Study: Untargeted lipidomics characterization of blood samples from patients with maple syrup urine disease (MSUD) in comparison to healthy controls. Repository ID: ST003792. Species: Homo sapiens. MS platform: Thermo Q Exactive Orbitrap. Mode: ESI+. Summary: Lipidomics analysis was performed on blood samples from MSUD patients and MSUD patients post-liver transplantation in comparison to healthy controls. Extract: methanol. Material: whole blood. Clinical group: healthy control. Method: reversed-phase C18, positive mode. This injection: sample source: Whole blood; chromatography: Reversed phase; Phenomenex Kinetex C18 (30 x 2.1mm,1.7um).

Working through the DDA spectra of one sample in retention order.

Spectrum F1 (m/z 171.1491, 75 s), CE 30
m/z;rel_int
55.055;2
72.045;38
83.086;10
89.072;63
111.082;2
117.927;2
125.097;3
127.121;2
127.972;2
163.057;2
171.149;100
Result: Ion C9H19N2O+, likely [M+H]+ of C9H18N2O; structure open.
Chance of each structure for C9H18N2O [M+H]+: 3-Cyclohexyl-1,1-dimethylurea, CN(C)C(=O)NC1CCCCC1 28%; none of these 72%

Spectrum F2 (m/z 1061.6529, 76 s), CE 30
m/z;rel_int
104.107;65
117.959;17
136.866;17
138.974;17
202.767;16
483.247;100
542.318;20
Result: The ion is C52H100N2NaO14P2+. Class: Glycerophospholipids.

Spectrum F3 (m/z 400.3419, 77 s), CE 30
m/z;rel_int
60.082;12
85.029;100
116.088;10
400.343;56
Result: The ion is C23H46NO4+. Class: Fatty Acyls.

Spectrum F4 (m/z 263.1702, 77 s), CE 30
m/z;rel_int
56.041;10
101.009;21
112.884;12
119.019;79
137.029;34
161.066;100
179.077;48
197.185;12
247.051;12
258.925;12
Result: Not annotated.

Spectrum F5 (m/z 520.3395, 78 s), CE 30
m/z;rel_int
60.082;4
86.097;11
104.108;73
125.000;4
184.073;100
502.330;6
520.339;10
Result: Level 3: LPC 18:2 | C26H50NO7P | [M+H]+. The chain is known only by its carbons and double bonds.

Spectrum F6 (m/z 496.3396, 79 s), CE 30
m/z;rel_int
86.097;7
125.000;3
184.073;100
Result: The ion is C24H51NO7P+.

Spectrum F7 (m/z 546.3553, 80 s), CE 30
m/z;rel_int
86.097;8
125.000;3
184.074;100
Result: [M+H]+ of LPC 20:3, C28H52NO7P (rule-based lipid annotation). Double-bond position and branching are not determined.

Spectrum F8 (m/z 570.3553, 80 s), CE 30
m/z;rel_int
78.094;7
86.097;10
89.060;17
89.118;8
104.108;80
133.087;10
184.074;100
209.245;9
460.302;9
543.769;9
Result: lysophosphatidylcholine; LPC 22:5; C30H52NO7P; [M+H]+. Double-bond position and branching are not determined.

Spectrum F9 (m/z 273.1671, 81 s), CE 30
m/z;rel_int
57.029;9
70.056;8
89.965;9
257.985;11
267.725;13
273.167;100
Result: Unknown.

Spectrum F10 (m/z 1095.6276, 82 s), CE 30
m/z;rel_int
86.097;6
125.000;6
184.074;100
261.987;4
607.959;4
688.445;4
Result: Unassigned.

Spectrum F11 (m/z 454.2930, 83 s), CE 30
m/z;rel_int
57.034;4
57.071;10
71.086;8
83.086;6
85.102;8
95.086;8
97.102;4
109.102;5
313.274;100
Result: LPE 16:0, C21H44NO7P, [M+H]+; lysophosphatidylethanolamine by its class-specific fragments. Branching and the place of the chain on the backbone are not determined.

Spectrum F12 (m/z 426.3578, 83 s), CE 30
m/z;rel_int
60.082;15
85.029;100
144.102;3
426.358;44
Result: The ion is C25H48NO4+. Class: Fatty Acyls.

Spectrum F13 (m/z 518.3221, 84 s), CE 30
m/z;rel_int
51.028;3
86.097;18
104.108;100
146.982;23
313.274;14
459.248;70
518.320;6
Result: Lipid LPC 16:0 (C24H50NO7P, [M+Na]+), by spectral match. The spectrum gives chain length, not branching or attachment site.

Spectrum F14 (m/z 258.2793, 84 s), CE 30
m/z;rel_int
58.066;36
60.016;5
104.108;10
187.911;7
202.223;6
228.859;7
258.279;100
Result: The ion is C16H36NO+.

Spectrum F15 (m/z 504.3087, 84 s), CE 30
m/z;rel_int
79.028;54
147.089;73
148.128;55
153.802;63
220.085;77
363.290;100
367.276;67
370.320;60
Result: Level 3: LPE 20:3 | C25H46NO7P | [M+H]+.

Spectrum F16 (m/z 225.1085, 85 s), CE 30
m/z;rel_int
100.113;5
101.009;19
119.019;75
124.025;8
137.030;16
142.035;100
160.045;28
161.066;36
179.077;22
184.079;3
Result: Not annotated.

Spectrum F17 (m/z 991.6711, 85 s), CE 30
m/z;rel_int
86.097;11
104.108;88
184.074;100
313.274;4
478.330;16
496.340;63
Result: The ion is C48H101N2O14P2+. Class: Glycerophospholipids.

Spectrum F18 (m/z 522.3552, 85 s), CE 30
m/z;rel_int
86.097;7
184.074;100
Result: The ion is C26H53NO7P+.

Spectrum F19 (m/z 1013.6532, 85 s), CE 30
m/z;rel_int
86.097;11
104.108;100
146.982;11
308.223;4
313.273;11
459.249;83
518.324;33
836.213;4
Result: The ion is C48H100N2NaO14P2+. Class: Glycerophospholipids.

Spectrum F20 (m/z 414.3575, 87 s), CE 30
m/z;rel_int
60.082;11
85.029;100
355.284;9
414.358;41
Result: acylcarnitine; CAR 17:0; C24H47NO4; [M+H]+. Branching and the place of the chain on the backbone are not determined.

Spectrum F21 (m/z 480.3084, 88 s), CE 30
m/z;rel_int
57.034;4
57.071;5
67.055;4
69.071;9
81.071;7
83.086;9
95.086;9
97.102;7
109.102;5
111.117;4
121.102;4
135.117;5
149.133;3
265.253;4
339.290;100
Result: lysophosphatidylethanolamine; LPE 18:1; C23H46NO7P; [M+H]+. Double-bond position and branching are not determined.

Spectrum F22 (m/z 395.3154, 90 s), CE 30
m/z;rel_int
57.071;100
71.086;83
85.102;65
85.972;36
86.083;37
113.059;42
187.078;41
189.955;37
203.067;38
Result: The ion is C24H43O4+.
Chance of each structure for C24H46O6 [M+H-2H2O]+: Sorbitan stearate, CCCCCCCCCCCCCCCCCC(=O)OCC(O)C1OCC(O)C1O 30%; none of these 70%

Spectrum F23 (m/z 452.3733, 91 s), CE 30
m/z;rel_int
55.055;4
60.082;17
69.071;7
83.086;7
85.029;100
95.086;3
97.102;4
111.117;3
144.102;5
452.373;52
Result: The ion is C27H50NO4+. Class: Fatty Acyls.

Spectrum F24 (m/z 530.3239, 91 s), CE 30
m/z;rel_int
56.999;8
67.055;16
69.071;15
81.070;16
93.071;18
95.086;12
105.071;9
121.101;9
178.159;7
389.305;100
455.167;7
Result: Fragments are those of a lysophosphatidylethanolamine. Mass fits LPE 22:4, C27H48NO7P, as [M+H]+. Double-bond position and branching are not determined.

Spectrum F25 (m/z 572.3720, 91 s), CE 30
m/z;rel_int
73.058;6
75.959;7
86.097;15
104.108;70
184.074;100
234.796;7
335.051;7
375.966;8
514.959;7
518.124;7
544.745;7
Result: Lipid: LPC 22:4 (C30H54NO7P, [M+H]+). Double-bond position and branching are not determined.
